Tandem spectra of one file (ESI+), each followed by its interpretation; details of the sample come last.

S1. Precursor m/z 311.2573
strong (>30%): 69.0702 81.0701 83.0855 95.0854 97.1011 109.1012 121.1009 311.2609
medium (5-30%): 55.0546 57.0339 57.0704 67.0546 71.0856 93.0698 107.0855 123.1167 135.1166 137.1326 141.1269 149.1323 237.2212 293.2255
C19H36O4, seen as [M+H-H2O]+: MG 16:1. (monoacylglycerol). Retention 7.1 min.
Peak formulas, by exact mass: 55.0546 = C4H7+ | 57.0339 = C3H5O+ | 57.0704 = C4H9+ | 67.0546 = C5H7+ | 69.0702 = C5H9+ | 71.0856 = C5H11+ | 81.0701 = C6H9+ | 83.0855 = C6H11+ | 93.0698 = C7H9+ | 95.0854 = C7H11+ | 97.1011 = C7H13+ | 107.0855 = C8H11+ | 109.1012 = C8H13+ | 121.1009 = C9H13+ (C10H22O3 lost) | 123.1167 = C9H15+ (C10H20O3 lost) | 135.1166 = C10H15+ (C9H20O3 lost) | 137.1326 = C10H17+ (C9H18O3 lost) | 141.1269 = C9H17O+ (C10H18O2 lost) | 149.1323 = C11H17+ (C8H18O3 lost) | 237.2212 = C16H29O+ (C3H6O2 lost) | 311.2609 = precursor

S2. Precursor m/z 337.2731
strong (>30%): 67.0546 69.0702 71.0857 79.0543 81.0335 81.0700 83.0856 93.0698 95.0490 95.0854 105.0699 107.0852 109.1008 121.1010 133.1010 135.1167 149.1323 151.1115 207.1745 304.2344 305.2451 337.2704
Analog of FA 18:3;O; mass difference +42.0470, +C3H6. So [M+H]+ of C21H36O3. Probably C3H6 more (longer chain); the site is not known. The scaffold is a hypothesis. Retention 7.1 min.
Peak formulas, by exact mass: 67.0546 = C5H7+ | 69.0702 = C5H9+ | 71.0857 = C5H11+ | 79.0543 = C6H7+ | 81.0335 = C5H5O+ | 81.0700 = C6H9+ | 83.0856 = C6H11+ | 93.0698 = C7H9+ | 95.0490 = C6H7O+ | 95.0854 = C7H11+ | 105.0699 = C8H9+ | 107.0852 = C8H11+ | 109.1008 = C8H13+ | 121.1010 = C9H13+ | 133.1010 = C10H13+ | 135.1167 = C10H15+ | 149.1323 = C11H17+ (C10H20O3 lost) | 151.1115 = C10H15O+ (C11H22O2 lost) | 207.1745 = C14H23O+ (C7H14O2 lost) | 337.2704 = precursor

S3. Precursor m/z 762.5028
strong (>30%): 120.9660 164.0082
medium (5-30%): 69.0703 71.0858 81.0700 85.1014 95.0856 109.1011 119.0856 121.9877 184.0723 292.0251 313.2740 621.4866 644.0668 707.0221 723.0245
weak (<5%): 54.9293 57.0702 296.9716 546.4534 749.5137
Composition C41H74NNaO8P+; not identified further. Class: Glycerophospholipids. Retention 9.2 min.
Peak formulas, by exact mass: 57.0702 = C4H9+ | 69.0703 = C5H9+ | 71.0858 = C5H11+ | 81.0700 = C6H9+ | 85.1014 = C6H13+ | 95.0856 = C7H11+ | 109.1011 = C8H13+ | 119.0856 = C9H11+ | 164.0082 = C2H8NNaO4P+ | 313.2740 = C19H37O3+

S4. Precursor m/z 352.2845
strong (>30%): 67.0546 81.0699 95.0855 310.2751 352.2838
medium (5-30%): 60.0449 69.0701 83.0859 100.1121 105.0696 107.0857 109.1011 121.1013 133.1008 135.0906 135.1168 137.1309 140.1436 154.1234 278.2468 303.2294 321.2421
Composition C21H38NO3+; not identified further. Retention 7.9 min.
Peak formulas, by exact mass: 60.0449 = C2H6NO+ | 67.0546 = C5H7+ | 69.0701 = C5H9+ | 81.0699 = C6H9+ | 83.0859 = C6H11+ | 95.0855 = C7H11+ | 100.1121 = C6H14N+ | 105.0696 = C8H9+ | 107.0857 = C8H11+ | 109.1011 = C8H13+ | 121.1013 = C9H13+ | 133.1008 = C10H13+ | 135.1168 = C10H15+ | 140.1436 = C9H18N+ | 154.1234 = C9H16NO+ (C12H22O2 lost) | 278.2468 = C18H32NO+ (C3H6O2 lost) | 321.2421 = C20H33O3+ (CH5N lost) | 352.2838 = precursor

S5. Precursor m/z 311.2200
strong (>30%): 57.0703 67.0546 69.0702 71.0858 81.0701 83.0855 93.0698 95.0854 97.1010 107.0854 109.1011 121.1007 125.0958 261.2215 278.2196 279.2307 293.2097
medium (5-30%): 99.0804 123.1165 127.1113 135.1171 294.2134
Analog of FA 18:2;O; mass difference +13.9793, +O -H2. Formula C18H30O4, [M+H]+. The formula is firmer than the structure. Retention 7.0 min.
Peak formulas, by exact mass: 57.0703 = C4H9+ | 67.0546 = C5H7+ | 69.0702 = C5H9+ | 71.0858 = C5H11+ | 81.0701 = C6H9+ | 83.0855 = C6H11+ | 93.0698 = C7H9+ | 95.0854 = C7H11+ | 97.1010 = C7H13+ | 99.0804 = C6H11O+ | 107.0854 = C8H11+ | 109.1011 = C8H13+ | 121.1007 = C9H13+ (C9H18O4 lost) | 123.1165 = C9H15+ (C9H16O4 lost) | 125.0958 = C8H13O+ (C10H18O3 lost) | 135.1171 = C10H15+ (C8H16O4 lost) | 293.2097 = C18H29O3+ (H2O lost)

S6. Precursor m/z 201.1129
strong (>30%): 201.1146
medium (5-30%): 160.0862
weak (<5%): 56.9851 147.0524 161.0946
Composition C11H13N4+; not identified further. Retention 8.9 min.
Peak formulas, by exact mass: 160.0862 = C9H10N3+ (C2H3N lost) | 161.0946 = C9H11N3+• | 201.1146 = precursor

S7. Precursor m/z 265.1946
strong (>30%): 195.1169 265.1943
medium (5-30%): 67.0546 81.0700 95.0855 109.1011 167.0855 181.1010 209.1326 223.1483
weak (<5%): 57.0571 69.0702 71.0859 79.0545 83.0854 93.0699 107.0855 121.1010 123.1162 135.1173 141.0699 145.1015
Composition C20H25+; not identified further. Retention 6.8 min.
Peak formulas, by exact mass: 67.0546 = C5H7+ (C15H18 lost) | 69.0702 = C5H9+ (C15H16 lost) | 71.0859 = C5H11+ (C15H14 lost) | 79.0545 = C6H7+ (C14H18 lost) | 81.0700 = C6H9+ (C14H16 lost) | 83.0854 = C6H11+ (C14H14 lost) | 93.0699 = C7H9+ (C13H16 lost) | 95.0855 = C7H11+ (C13H14 lost) | 107.0855 = C8H11+ (C12H14 lost) | 109.1011 = C8H13+ (C12H12 lost) | 121.1010 = C9H13+ (C11H12 lost) | 123.1162 = C9H15+ (C11H10 lost) | 135.1173 = C10H15+ (C10H10 lost) | 141.0699 = C11H9+ (C9H16 lost) | 145.1015 = C11H13+ (C9H12 lost) | 167.0855 = C13H11+ (C7H14 lost) | 181.1010 = C14H13+ (C6H12 lost) | 195.1169 = C15H15+ (C5H10 lost) | 209.1326 = C16H17+ (C4H8 lost) | 223.1483 = C17H19+ (C3H6 lost) | 265.1943 = precursor

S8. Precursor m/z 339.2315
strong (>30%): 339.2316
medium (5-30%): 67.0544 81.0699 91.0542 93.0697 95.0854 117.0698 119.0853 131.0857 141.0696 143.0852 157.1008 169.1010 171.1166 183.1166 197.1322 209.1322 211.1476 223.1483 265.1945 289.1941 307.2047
Composition C23H31O2+; not identified further. Retention 6.7 min.
Peak formulas, by exact mass: 67.0544 = C5H7+ | 81.0699 = C6H9+ | 91.0542 = C7H7+ | 93.0697 = C7H9+ | 95.0854 = C7H11+ | 117.0698 = C9H9+ | 119.0853 = C9H11+ | 131.0857 = C10H11+ | 141.0696 = C11H9+ (C12H22O2 lost) | 143.0852 = C11H11+ (C12H20O2 lost) | 157.1008 = C12H13+ (C11H18O2 lost) | 169.1010 = C13H13+ (C10H18O2 lost) | 171.1166 = C13H15+ (C10H16O2 lost) | 183.1166 = C14H15+ (C9H16O2 lost) | 197.1322 = C15H17+ (C8H14O2 lost) | 209.1322 = C16H17+ (C7H14O2 lost) | 211.1476 = C16H19+ (C7H12O2 lost) | 223.1483 = C17H19+ (C6H12O2 lost) | 265.1945 = C20H25+ (C3H6O2 lost) | 289.1941 = C22H25+ (CH6O2 lost) | 307.2047 = C22H27O+ (CH4O lost) | 339.2316 = precursor

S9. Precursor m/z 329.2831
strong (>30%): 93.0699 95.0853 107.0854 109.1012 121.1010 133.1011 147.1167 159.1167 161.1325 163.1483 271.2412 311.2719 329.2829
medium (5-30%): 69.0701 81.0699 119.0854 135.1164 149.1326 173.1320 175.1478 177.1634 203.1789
Composition C23H37O+; not identified further. Retention 8.2 min.
Peak formulas, by exact mass: 69.0701 = C5H9+ | 81.0699 = C6H9+ | 93.0699 = C7H9+ | 95.0853 = C7H11+ | 107.0854 = C8H11+ | 109.1012 = C8H13+ | 119.0854 = C9H11+ | 121.1010 = C9H13+ | 133.1011 = C10H13+ (C13H24O lost) | 135.1164 = C10H15+ (C13H22O lost) | 147.1167 = C11H15+ (C12H22O lost) | 149.1326 = C11H17+ (C12H20O lost) | 159.1167 = C12H15+ (C11H22O lost) | 161.1325 = C12H17+ (C11H20O lost) | 163.1483 = C12H19+ (C11H18O lost) | 173.1320 = C13H17+ (C10H20O lost) | 175.1478 = C13H19+ (C10H18O lost) | 177.1634 = C13H21+ (C10H16O lost) | 203.1789 = C15H23+ (C8H14O lost) | 271.2412 = C20H31+ (C3H6O lost) | 311.2719 = C23H35+ (H2O lost) | 329.2829 = precursor

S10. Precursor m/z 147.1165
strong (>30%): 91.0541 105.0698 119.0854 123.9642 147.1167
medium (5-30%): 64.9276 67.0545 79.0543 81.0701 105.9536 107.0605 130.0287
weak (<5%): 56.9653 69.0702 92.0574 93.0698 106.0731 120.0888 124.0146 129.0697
Composition C11H15+; not identified further. Retention 7.5 min.
Peak formulas, by exact mass: 67.0545 = C5H7+ (C6H8 lost) | 79.0543 = C6H7+ (C5H8 lost) | 81.0701 = C6H9+ (C5H6 lost) | 91.0541 = C7H7+ (C4H8 lost) | 105.0698 = C8H9+ (C3H6 lost) | 119.0854 = C9H11+ (C2H4 lost) | 147.1167 = precursor

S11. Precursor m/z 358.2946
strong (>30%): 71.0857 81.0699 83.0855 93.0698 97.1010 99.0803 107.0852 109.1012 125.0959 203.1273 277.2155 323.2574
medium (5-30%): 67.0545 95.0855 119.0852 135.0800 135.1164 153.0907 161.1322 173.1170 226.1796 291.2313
Composition C20H40NO4+; not identified further. Retention 7.5 min.
Peak formulas, by exact mass: 67.0545 = C5H7+ | 71.0857 = C5H11+ | 81.0699 = C6H9+ | 83.0855 = C6H11+ | 93.0698 = C7H9+ | 95.0855 = C7H11+ | 97.1010 = C7H13+ | 99.0803 = C6H11O+ | 107.0852 = C8H11+ | 109.1012 = C8H13+ | 119.0852 = C9H11+ | 125.0959 = C8H13O+ | 135.0800 = C9H11O+ | 135.1164 = C10H15+ | 153.0907 = C9H13O2+ | 161.1322 = C12H17+ (C8H23NO4 lost) | 173.1170 = C9H17O3+ (C11H23NO lost) | 203.1273 = C10H19O4+ (C10H21N lost) | 226.1796 = C13H24NO2+ (C7H16O2 lost) | 277.2155 = C18H29O2+ (C2H11NO2 lost) | 291.2313 = C19H31O2+ (CH9NO2 lost) | 323.2574 = C20H35O3+ (H2O + NH3 lost)

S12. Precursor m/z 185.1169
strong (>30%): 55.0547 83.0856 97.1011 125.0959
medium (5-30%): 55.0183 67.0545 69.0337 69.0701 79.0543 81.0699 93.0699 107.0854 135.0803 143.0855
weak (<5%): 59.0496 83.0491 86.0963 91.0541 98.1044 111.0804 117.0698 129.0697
Composition C10H17O3+; not identified further. Retention 7.5 min.
Peak formulas, by exact mass: 55.0183 = C3H3O+ (C7H14O2 lost) | 55.0547 = C4H7+ (C6H10O3 lost) | 67.0545 = C5H7+ (C5H10O3 lost) | 69.0337 = C4H5O+ (C6H12O2 lost) | 69.0701 = C5H9+ (C5H8O3 lost) | 79.0543 = C6H7+ (C4H10O3 lost) | 81.0699 = C6H9+ (C4H8O3 lost) | 83.0856 = C6H11+ (C4H6O3 lost) | 93.0699 = C7H9+ (C3H8O3 lost) | 97.1011 = C7H13+ (C3H4O3 lost) | 107.0854 = C8H11+ (C2H6O3 lost) | 117.0698 = C9H9+ (CH8O3 lost) | 125.0959 = C8H13O+ (C2H4O2 lost) | 135.0803 = C9H11O+ (CH6O2 lost)

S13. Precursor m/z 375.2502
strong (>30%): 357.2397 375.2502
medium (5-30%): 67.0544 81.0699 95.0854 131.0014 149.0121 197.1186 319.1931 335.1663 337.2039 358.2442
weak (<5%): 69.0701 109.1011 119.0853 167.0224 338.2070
Ion C21H36NaO4+, likely [M+Na]+ of C21H36O4; structure open. Retention 7.4 min.
Peak formulas, by exact mass: 67.0544 = C5H7+ | 69.0701 = C5H9+ | 81.0699 = C6H9+ | 95.0854 = C7H11+ | 109.1011 = C8H13+ | 357.2397 = C21H34NaO3+ (H2O lost) | 375.2502 = precursor

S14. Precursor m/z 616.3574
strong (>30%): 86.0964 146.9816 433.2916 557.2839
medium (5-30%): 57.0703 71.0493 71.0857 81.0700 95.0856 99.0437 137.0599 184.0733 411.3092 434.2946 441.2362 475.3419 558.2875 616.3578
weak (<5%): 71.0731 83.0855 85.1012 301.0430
Composition C29H56NNaO9P+; not identified further. Class: Glycerophospholipids. Retention 6.6 min.
Peak formulas, by exact mass: 57.0703 = C4H9+ | 71.0493 = C4H7O+ | 71.0857 = C5H11+ | 81.0700 = C6H9+ | 83.0855 = C6H11+ | 86.0964 = C5H12N+ | 95.0856 = C7H11+ | 99.0437 = C5H7O2+ | 137.0599 = C8H9O2+ | 146.9816 = C2H5NaO4P+ | 433.2916 = C24H42NaO5+ (C5H14NO4P lost) | 441.2362 = C21H39NaO6P+ (C8H17NO3 lost) | 557.2839 = C26H47NaO9P+ (C3H9N lost) | 616.3578 = precursor

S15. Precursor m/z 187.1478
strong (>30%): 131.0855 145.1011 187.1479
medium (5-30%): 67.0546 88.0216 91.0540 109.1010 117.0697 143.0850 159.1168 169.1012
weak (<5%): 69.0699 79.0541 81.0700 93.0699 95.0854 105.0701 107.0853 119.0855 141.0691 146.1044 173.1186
Composition C14H19+; not identified further. Retention 6.9 min.
Peak formulas, by exact mass: 67.0546 = C5H7+ (C9H12 lost) | 69.0699 = C5H9+ (C9H10 lost) | 81.0700 = C6H9+ (C8H10 lost) | 91.0540 = C7H7+ (C7H12 lost) | 93.0699 = C7H9+ (C7H10 lost) | 95.0854 = C7H11+ (C7H8 lost) | 105.0701 = C8H9+ (C6H10 lost) | 107.0853 = C8H11+ (C6H8 lost) | 109.1010 = C8H13+ (C6H6 lost) | 117.0697 = C9H9+ (C5H10 lost) | 119.0855 = C9H11+ (C5H8 lost) | 131.0855 = C10H11+ (C4H8 lost) | 143.0850 = C11H11+ (C3H8 lost) | 145.1011 = C11H13+ (C3H6 lost) | 159.1168 = C12H15+ (C2H4 lost) | 187.1479 = precursor

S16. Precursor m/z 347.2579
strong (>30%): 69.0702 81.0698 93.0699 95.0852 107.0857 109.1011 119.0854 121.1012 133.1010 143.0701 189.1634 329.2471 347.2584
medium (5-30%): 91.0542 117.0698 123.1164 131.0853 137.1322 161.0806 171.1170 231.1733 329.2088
Level 4: C22H35O3+. Retention 7.3 min.
Peak formulas, by exact mass: 69.0702 = C5H9+ | 81.0698 = C6H9+ | 91.0542 = C7H7+ | 93.0699 = C7H9+ | 95.0852 = C7H11+ | 107.0857 = C8H11+ | 109.1011 = C8H13+ | 117.0698 = C9H9+ | 119.0854 = C9H11+ | 121.1012 = C9H13+ | 123.1164 = C9H15+ | 131.0853 = C10H11+ | 133.1010 = C10H13+ | 137.1322 = C10H17+ | 143.0701 = C7H11O3+ | 171.1170 = C13H15+ (C9H20O3 lost) | 189.1634 = C14H21+ (C8H14O3 lost) | 231.1733 = C16H23O+ (C6H12O2 lost) | 329.2471 = C22H33O2+ (H2O lost) | 347.2584 = precursor

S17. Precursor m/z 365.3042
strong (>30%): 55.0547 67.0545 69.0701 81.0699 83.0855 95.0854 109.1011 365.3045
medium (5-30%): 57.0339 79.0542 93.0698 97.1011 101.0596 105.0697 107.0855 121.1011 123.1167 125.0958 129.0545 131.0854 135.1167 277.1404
Precursor ion composition C23H41O3+; no structure assigned. Retention 6.6 min.
Peak formulas, by exact mass: 55.0547 = C4H7+ | 57.0339 = C3H5O+ | 67.0545 = C5H7+ | 69.0701 = C5H9+ | 79.0542 = C6H7+ | 81.0699 = C6H9+ | 83.0855 = C6H11+ | 93.0698 = C7H9+ | 95.0854 = C7H11+ | 97.1011 = C7H13+ | 101.0596 = C5H9O2+ | 105.0697 = C8H9+ | 107.0855 = C8H11+ | 109.1011 = C8H13+ | 121.1011 = C9H13+ | 123.1167 = C9H15+ | 125.0958 = C8H13O+ | 129.0545 = C6H9O3+ | 131.0854 = C10H11+ | 135.1167 = C10H15+ | 365.3045 = precursor

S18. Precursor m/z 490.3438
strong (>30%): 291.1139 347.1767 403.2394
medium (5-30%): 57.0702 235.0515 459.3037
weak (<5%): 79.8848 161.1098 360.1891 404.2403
Composition C29H49NO3P+; not identified further. This ion alone may not settle the call. Retention 9.1 min.
Peak formulas, by exact mass: 57.0702 = C4H9+ | 235.0515 = C12H12O3P+ | 291.1139 = C16H20O3P+ (C13H29N lost) | 347.1767 = C20H28O3P+ (C9H21N lost) | 403.2394 = C24H36O3P+ (C5H13N lost)

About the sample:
Sample origin: Mus musculus
MS platform: Q Exactive
Preparation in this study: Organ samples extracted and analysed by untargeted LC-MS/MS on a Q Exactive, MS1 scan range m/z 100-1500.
Material: heart
Sex: female
Study: ABX 3D Mouse Plates 22-28
